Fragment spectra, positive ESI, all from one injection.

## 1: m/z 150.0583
87.025, 3
102.055, 11 (C4H8NO2+ (loss of CH4S))
104.052, 49 (C4H10NS+ (loss of CH2O2))
105.056, 3
133.031, 52 (C5H9O2S+ (loss of NH3))
134.036, 4
150.058, 100 (C5H12NO2S+ (precursor))
Annotation: Best structure, with high confidence: Methionine, CSCCC(N)C(=O)O (C5H11NO2S, [M+H]+). Class: Carboxylic acids and derivatives. RT 21 s.
Possible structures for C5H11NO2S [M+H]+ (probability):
  0.91 Methionine, CSCCC(N)C(=O)O
  0.09 not listed

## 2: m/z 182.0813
119.048, 13
123.044, 25 (C7H7O2+ (loss of C2H5NO))
136.076, 100 (C8H10NO+ (loss of CH2O2))
147.044, 12 (C9H7O2+ (loss of H2O + NH3))
165.055, 71 (C9H9O3+ (loss of NH3))
182.081, 80 (C9H12NO3+ (precursor))
Annotation: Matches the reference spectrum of Tyrosine. Formula C9H11NO3, ion [M+H]+, structure C(c1ccc(O)cc1)C(N)C(=O)O. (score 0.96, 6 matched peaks). RT 21 s.

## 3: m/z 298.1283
91.055, 4 (C7H7+)
120.049, 4
120.080, 16 (C8H10N+)
132.081, 7 (C9H10N+)
136.040, 5 (C7H6NO2+)
136.077, 6
166.087, 15 (C9H12NO2+)
170.097, 4 (C12H12N+)
178.084, 4
182.088, 5
216.103, 6 (C13H14NO2+ (loss of CH6O4))
221.032, 5
234.112, 26 (C13H16NO3+ (loss of CH2O2 + H2O))
235.117, 7
252.123, 10 (C13H18NO4+ (loss of CH2O2))
262.106, 28 (C14H16NO4+ (loss of 2 H2O))
280.118, 100 (C14H18NO5+ (loss of H2O))
281.118, 34
296.107, 6
296.154, 5
298.129, 58 (C14H20NO6+ (precursor))
Annotation: Ion C14H20NO6+, likely [M+H]+ of C14H19NO6; structure open. RT 59 s.
Possible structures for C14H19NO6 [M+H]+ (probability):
  0.30 O=C(O)C(Cc1ccccc1)NCC(=O)C(O)C(O)CO
  0.04 O=C(O)C(Cc1ccccc1)NCC1(O)OCC(O)C1O
  0.66 not listed

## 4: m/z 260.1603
84.043, 14
86.096, 18 (C5H12N+)
127.052, 8
129.069, 7 (C10H9+)
129.101, 4 (C6H13N2O+)
132.102, 27 (C6H14NO2+)
143.078, 4
143.115, 5
157.134, 10 (C8H17N2O+)
171.116, 5
185.129, 21 (C9H17N2O2+ (loss of C2H5NO2))
197.128, 29 (C10H17N2O2+ (loss of CH5NO2))
198.113, 10 (C10H16NO3+ (loss of CH6N2O))
215.140, 6 (C10H19N2O3+ (loss of CH3NO))
242.151, 61 (C11H20N3O3+ (loss of H2O))
243.134, 100 (C11H19N2O4+ (loss of NH3))
244.138, 15
260.160, 46 (C11H22N3O4+ (precursor))
Annotation: Ion C11H22N3O4+, likely [M+H]+ of C11H21N3O4; structure open. RT 79 s.
Possible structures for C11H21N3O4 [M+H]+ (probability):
  0.10 Gln-Ile, CCC(C)C(NC(=O)C(N)CCC(N)=O)C(=O)O
  0.06 Gln-Leu, CC(C)CC(NC(=O)C(N)CCC(N)=O)C(=O)O
  0.84 not listed

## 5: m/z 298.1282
120.081, 7 (C8H10N+)
131.059, 7
132.079, 5
144.084, 4
166.074, 4
216.100, 5
234.112, 28 (C13H16NO3+ (loss of CH2O2 + H2O))
235.117, 5
252.123, 5 (C13H18NO4+ (loss of CH2O2))
262.105, 28
263.110, 6
280.118, 100 (C14H18NO5+ (loss of H2O))
281.122, 16
298.129, 25 (C14H20NO6+ (precursor))
Annotation: Ion C14H20NO6+, likely [M+H]+ of C14H19NO6; structure open. RT 89 s.
Possible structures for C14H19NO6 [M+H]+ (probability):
  0.24 O=C(O)C(Cc1ccccc1)NCC1(O)OCC(O)C1O
  0.19 O=C(O)C(Cc1ccccc1)NCC(=O)C(O)C(O)CO
  0.57 not listed

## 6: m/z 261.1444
84.044, 19 (C4H6NO+)
84.079, 9
86.096, 26 (C5H12N+)
102.055, 7 (C4H8NO2+)
116.070, 5 (C5H10NO2+)
129.103, 8 (C6H13N2O+)
132.101, 39 (C6H14NO2+)
143.118, 14 (C7H15N2O+)
147.072, 6
147.112, 6
171.114, 7 (C8H15N2O2+ (loss of C3H6O3))
197.129, 28 (C10H17N2O2+ (loss of CH2O2 + H2O))
225.126, 8
242.149, 20
243.134, 100 (C11H19N2O4+ (loss of H2O))
244.136, 17
251.155, 6
261.145, 24 (C11H21N2O5+ (precursor))
Annotation: Ion C11H21N2O5+, likely [M+H]+ of C11H20N2O5; structure open. RT 97 s.
Possible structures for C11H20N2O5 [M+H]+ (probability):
  0.17 Glu-Leu, CC(C)CC(NC(=O)C(N)CCC(=O)O)C(=O)O
  0.14 glutamylisoleucine, CCC(C)C(NC(=O)C(N)CCC(=O)O)C(=O)O
  0.05 gamma-Glutamylleucine, CC(C)CC(NC(=O)CCC(N)C(=O)O)C(=O)O
  0.64 not listed

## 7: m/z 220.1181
84.081, 1
85.063, 1
86.096, 3
90.054, 19 (C3H8NO2+)
91.058, 1
95.048, 1
98.022, 2
103.075, 1 (C5H11O2+ (piece *C(O)C(C)(C)CO))
116.034, 2 (C4H6NO3+ (piece *C(=O)NCCC(=O)O))
120.081, 1
124.076, 3 (C7H10NO+ (loss of C2H8O4))
142.088, 1
156.077, 1
160.098, 1
166.087, 1
173.128, 1
184.097, 6 (C9H14NO3+ (loss of 2 H2O))
185.100, 1
201.129, 1
202.108, 17 (C9H16NO4+ (loss of H2O))
203.109, 1
220.118, 100 (C9H18NO5+ (precursor))
Annotation: [M+H]+ of pantothenic acid (C9H17NO5); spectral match. CC(C)(CO)C(O)C(=O)NCCC(=O)O. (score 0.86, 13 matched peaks). RT 101 s.

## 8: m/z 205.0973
118.065, 6 (C8H8N+ (loss of C3H5NO2))
144.080, 9 (C10H10N+ (loss of CH3NO2))
146.060, 24 (C9H8NO+ (loss of C2H5NO))
159.091, 5 (C10H11N2+ (loss of CH2O2))
188.071, 100 (C11H10NO2+ (loss of NH3))
189.074, 10
205.097, 23 (C11H13N2O2+ (precursor))
Annotation: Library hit: Tryptophan; C11H12N2O2; [M+H]+; NC(Cc1c[nH]c2ccccc12)C(=O)O. The isomer O=C(O)CNCc1c[nH]c2ccccc12 fits about as well. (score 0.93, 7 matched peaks). RT 102 s.

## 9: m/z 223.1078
84.079, 5
86.096, 5
120.080, 80 (C8H10N+ phenylalanine immonium)
121.083, 9
166.086, 100 (C9H12NO2+ (piece *NC(Cc1ccccc1)C(=O)O))
167.089, 5
175.120, 5
177.102, 44 (C10H13N2O+ (loss of CH2O2))
223.109, 68 (C11H15N2O3+ (precursor))
Annotation: Neutral formula C11H14N2O3 ([M+H]+); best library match Glycyl-L-phenylalanine, SMILES NCC(=O)NC(Cc1ccccc1)C(=O)O. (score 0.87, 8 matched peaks). RT 104 s.

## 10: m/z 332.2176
86.096, 73 (C5H12N+)
116.070, 14 (C5H10NO2+)
120.064, 11
120.081, 4 (C8H10N+)
129.103, 13 (C6H13N2O+)
132.101, 5 (C6H14NO2+)
147.077, 7 (C5H11N2O3+)
159.091, 5 (C10H11N2+)
185.132, 8 (C14H17+)
185.166, 68 (C10H21N2O+)
186.168, 12
199.179, 7
200.101, 6
201.123, 5 (C9H17N2O3+)
213.160, 100 (C11H21N2O2+)
214.115, 5
214.164, 18
215.138, 17
219.135, 9 (C9H19N2O4+)
227.176, 6 (C12H23N2O2+)
233.151, 12 (C10H21N2O4+ (loss of C5H9NO))
243.133, 7 (C11H19N2O4+ (loss of C4H11NO))
313.185, 5
314.171, 5
314.204, 13
330.161, 4
330.203, 9
332.215, 31 (C15H30N3O5+ (precursor))
Annotation: Ion C15H30N3O5+, likely [M+H]+ of C15H29N3O5; structure open. RT 106 s.
Possible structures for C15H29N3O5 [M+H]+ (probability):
  0.06 Ile-Val-Thr, CCC(C)C(N)C(=O)NC(C(=O)NC(C(=O)O)C(C)O)C(C)C
  0.06 Leu-Val-Thr, CC(C)CC(N)C(=O)NC(C(=O)NC(C(=O)O)C(C)O)C(C)C
  0.88 not listed

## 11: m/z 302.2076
84.079, 14
86.096, 100 (C5H12N+)
114.067, 24 (C4H8N3O+)
116.070, 44 (C5H10NO2+)
117.074, 9
120.080, 11
129.102, 18 (C6H13N2O+)
130.085, 10 (C6H12NO2+)
132.103, 12
145.098, 15 (C6H13N2O2+)
157.131, 13
159.113, 18 (C7H15N2O2+)
173.092, 15 (C7H13N2O3+)
185.128, 15 (C9H17N2O2+)
185.165, 74 (C10H21N2O+)
187.108, 20 (C8H15N2O3+)
189.124, 19 (C8H17N2O3+)
201.122, 8
203.141, 23 (C12H17N3+•)
213.160, 92 (C11H21N2O2+ (loss of C3H7NO2))
214.161, 12
215.138, 9 (C10H19N2O3+ (loss of C4H9NO))
227.176, 12 (C12H23N2O2+ (loss of C2H5NO2))
245.128, 34
265.090, 10
292.677, 9
300.192, 8
302.208, 46 (C14H28N3O4+ (precursor))
Annotation: Ion C14H28N3O4+, likely [M+H]+ of C14H27N3O4; structure open. RT 109 s.

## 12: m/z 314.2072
86.096, 30 (C5H12N+)
102.054, 5 (C4H8NO2+)
110.071, 5 (C5H8N3+)
114.066, 20 (C4H8N3O+)
116.070, 100 (C5H10NO2+)
117.074, 9
120.080, 6
129.102, 16 (C6H13N2O+)
130.087, 5 (C6H12NO2+)
132.102, 5 (C6H14NO2+)
156.077, 5 (C6H10N3O2+)
167.087, 5
171.149, 17 (C9H19N2O+)
173.129, 22 (C8H17N2O2+)
185.104, 5
197.131, 5
199.145, 34 (C10H19N2O2+)
199.180, 6 (C11H23N2O+)
201.124, 15 (C9H17N2O3+)
213.122, 7 (C10H17N2O3+)
215.137, 8
267.112, 5
269.190, 6
294.138, 11
297.152, 8
312.156, 10
312.191, 8
314.206, 41 (C15H28N3O4+ (precursor))
Annotation: Ion C15H28N3O4+, likely [M+H]+ of C15H27N3O4; structure open. RT 114 s.

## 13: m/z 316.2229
86.096, 44 (C5H12N+)
87.098, 4
132.101, 12 (C6H14NO2+)
144.101, 5 (C7H14NO2+)
157.133, 94 (C8H17N2O+)
158.137, 7
185.128, 100 (C9H17N2O2+)
186.131, 12
205.096, 7
234.148, 5 (C14H20NO2+ (loss of CH10N2O2))
245.187, 5 (C12H25N2O3+ (loss of C3H5NO))
314.182, 4
316.223, 23 (C15H30N3O4+ (precursor))
Annotation: Ion C15H30N3O4+, likely [M+H]+ of C15H29N3O4; structure open. RT 150 s.
Possible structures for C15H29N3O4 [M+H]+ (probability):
  0.06 Ala-Leu-Leu, CC(C)CC(NC(=O)C(CC(C)C)NC(=O)C(C)N)C(=O)O
  0.04 Ala-Ile-Ile, CCC(C)C(NC(=O)C(NC(=O)C(C)N)C(C)CC)C(=O)O
  0.03 Ala-Leu-Ile, CCC(C)C(NC(=O)C(CC(C)C)NC(=O)C(C)N)C(=O)O
  0.03 Ala-Ile-Leu, CCC(C)C(NC(=O)C(C)N)C(=O)NC(CC(C)C)C(=O)O
  0.84 not listed

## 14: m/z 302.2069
84.083, 5
86.096, 67 (C5H12N+)
87.099, 7
120.080, 5 (C8H10N+)
129.102, 5 (C6H13N2O+)
132.102, 26 (C6H14NO2+)
143.118, 91 (C7H15N2O+)
144.120, 7
157.130, 4
162.055, 7 (C9H8NO2+)
171.075, 4
171.113, 100 (C8H15N2O2+)
189.124, 15 (C8H17N2O3+)
201.123, 6 (C9H17N2O3+)
284.194, 4
300.178, 5
302.208, 31 (C14H28N3O4+ (precursor))
Annotation: Ion C14H28N3O4+, likely [M+H]+ of C14H27N3O4; structure open. RT 150 s.
Possible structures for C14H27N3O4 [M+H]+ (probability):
  0.17 Gly-Ile-Ile, CCC(C)C(NC(=O)C(NC(=O)CN)C(C)CC)C(=O)O
  0.05 Gly-Leu-Ile, CCC(C)C(NC(=O)C(CC(C)C)NC(=O)CN)C(=O)O
  0.04 Gly-Ile-Leu, CCC(C)C(NC(=O)CN)C(=O)NC(CC(C)C)C(=O)O
  0.74 not listed

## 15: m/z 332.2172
86.096, 34 (C5H12N+)
116.070, 7 (C5H10NO2+)
120.079, 7
123.044, 7 (C7H7O2+)
128.109, 7
129.102, 6 (C6H13N2O+)
132.103, 12 (C6H14NO2+)
144.102, 6 (C7H14NO2+)
149.059, 9 (C9H9O2+)
171.147, 18
173.091, 5
173.128, 96 (C8H17N2O2+)
174.133, 6
191.123, 4
199.142, 15
201.124, 100 (C9H17N2O3+)
202.126, 12
213.160, 6 (C11H21N2O2+)
219.135, 6 (C9H19N2O4+)
297.110, 11
313.113, 5
330.165, 6
330.691, 4
332.214, 30 (C15H30N3O5+ (precursor))
Annotation: Ion C15H30N3O5+, likely [M+H]+ of C15H29N3O5; structure open. RT 150 s.
Possible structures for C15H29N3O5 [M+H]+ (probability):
  0.23 Ser-Leu-Leu, CC(C)CC(NC(=O)C(CC(C)C)NC(=O)C(N)CO)C(=O)O
  0.09 Ser-Leu-Ile, CCC(C)C(NC(=O)C(CC(C)C)NC(=O)C(N)CO)C(=O)O
  0.07 Ser-Ile-Leu, CCC(C)C(NC(=O)C(N)CO)C(=O)NC(CC(C)C)C(=O)O
  0.05 Ser-Ile-Ile, CCC(C)C(NC(=O)C(NC(=O)C(N)CO)C(C)CC)C(=O)O
  0.56 not listed

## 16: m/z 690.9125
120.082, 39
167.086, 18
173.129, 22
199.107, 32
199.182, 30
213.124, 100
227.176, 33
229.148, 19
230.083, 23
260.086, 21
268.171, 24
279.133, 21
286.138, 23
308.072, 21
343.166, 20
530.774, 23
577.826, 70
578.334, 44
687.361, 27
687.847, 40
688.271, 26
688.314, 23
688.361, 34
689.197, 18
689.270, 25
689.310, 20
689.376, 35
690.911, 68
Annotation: No annotation. RT 188 s.

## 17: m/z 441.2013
117.034, 4 (C8H5O+)
145.029, 25 (C9H5O2+)
177.055, 100 (C10H9O3+ feruloyl acylium)
178.059, 8
248.129, 5 (C14H18NO3+ (piece *CCCCNC(=O)C=Cc1ccc(O)c(OC)c1))
265.155, 36 (C14H21N2O3+ (piece *NCCCCNC(=O)C=Cc1ccc(O)c(OC)c1))
266.158, 5
291.134, 5 (C15H19N2O4+ (piece *C(=O)NCCCCNC(=O)C=Cc1ccc(O)c(OC)c1))
441.201, 49 (C24H29N2O6+ (precursor))
Annotation: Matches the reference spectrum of Diferuloyl putrescine. Formula C24H28N2O6, ion [M+H]+, structure COc1cc(C=CC(=O)NCCCCNC(=O)C=Cc2ccc(O)c(OC)c2)ccc1O. RT 232 s.

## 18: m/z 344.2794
82.066, 7 (C5H8N+)
93.078, 7
107.085, 10 (C8H11+)
113.089, 8
118.052, 6
148.120, 10
158.121, 7
159.095, 7
181.160, 9
182.161, 6
187.117, 10
255.217, 7
278.260, 8
290.245, 12
291.195, 10
308.164, 7
308.260, 100 (C19H34NO2+ (loss of 2 H2O))
309.262, 29
318.659, 7
323.121, 8
325.188, 9
326.270, 53 (C19H36NO3+ (loss of H2O))
327.272, 13
328.104, 7
328.179, 8
331.189, 8
332.132, 7
342.188, 9
Annotation: The ion is C19H38NO4+. RT 242 s.

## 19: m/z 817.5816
147.117, 7 (C11H15+)
247.166, 5
261.184, 5 (C17H25O2+)
353.249, 5 (C24H33O2+)
355.262, 32 (C24H35O2+)
356.266, 11
371.259, 11 (C24H35O3+)
373.274, 100 (C24H37O3+)
374.276, 18
391.284, 9 (C24H39O4+)
817.574, 7 (C48H81O10+ (precursor))
Annotation: The ion is C48H81O10+. Class: Steroids and steroid derivatives. RT 290 s.
Possible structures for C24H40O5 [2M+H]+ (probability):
  0.30 cholic acid, CC(CCC(=O)O)C1CCC2C3C(O)CC4CC(O)CCC4(C)C3CC(O)C12C
  0.70 not listed

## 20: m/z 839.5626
184.074, 4
355.260, 5 (C22H36NaO2+)
429.260, 12
431.276, 100 (C24H40NaO5+)
432.280, 26
632.415, 16
632.911, 9
633.419, 6
836.043, 5
836.556, 6
837.057, 6
839.562, 6 (C48H80NaO10+ (precursor))
Annotation: The ion is C48H80NaO10+. Class: Steroids and steroid derivatives. RT 313 s.

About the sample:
Sample origin: Mus musculus
Mass spectrometer: maXis
Preparation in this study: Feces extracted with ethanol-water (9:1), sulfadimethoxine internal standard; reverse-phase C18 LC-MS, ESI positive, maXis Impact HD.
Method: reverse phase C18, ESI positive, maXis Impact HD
Material: feces
Antibiotics: none
Extract: ethanol-water (9:1)
Strain: FVB
Time: 2-3 months
Treatment: normal chow diet
Health: TGFbrko
Project: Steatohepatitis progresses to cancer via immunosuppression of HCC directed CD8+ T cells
